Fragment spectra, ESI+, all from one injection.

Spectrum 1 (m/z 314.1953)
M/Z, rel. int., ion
60.0449, 76, C2H6NO+
71.0858, 128, C5H11+
72.0447, 110, C3H6NO+
84.0445, 83, C4H6NO+
90.0550, 377, C3H8NO2+
99.0805, 120, C6H11O+
144.0656, 478, C6H10NO3+
152.1071, 56, C9H14NO+
296.1851, 254, C16H26NO4+ (loss of H2O)
314.1956, 999, precursor
Interpretation: Ion formula C16H28NO5+; adduct and structure open. Estimated probability 0.95. It comes off at 167 s.

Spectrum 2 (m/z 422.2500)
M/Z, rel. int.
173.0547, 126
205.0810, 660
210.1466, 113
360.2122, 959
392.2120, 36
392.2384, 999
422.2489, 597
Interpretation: Not annotated. It comes off at 189 s.

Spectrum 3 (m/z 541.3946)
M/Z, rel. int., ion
57.0340, 104, C3H5O+
59.0496, 999, C3H7O+
115.0754, 61, C6H11O2+
117.0910, 334, C6H13O2+
168.0657, 26, 
175.1330, 228, C9H19O3+
233.1747, 133, C12H25O4+
291.2162, 75, 
447.3471, 56, 
541.3946, 202, precursor
Interpretation: Neutral formula C27H56O10 ([M+H]+); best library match PPG (9), SMILES CC(O)COC(C)COC(C)COC(C)COC(C)COC(C)COC(C)COC(C)COC(C)CO. It comes off at 252 s.

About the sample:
Species: Methylobacter tundripaludum
Mass spectrometer: Q-Exactive
Preparation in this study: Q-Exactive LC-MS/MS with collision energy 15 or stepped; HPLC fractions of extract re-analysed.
Method: stepped collision energy
Project: Methylobacter Natural Product Discovery
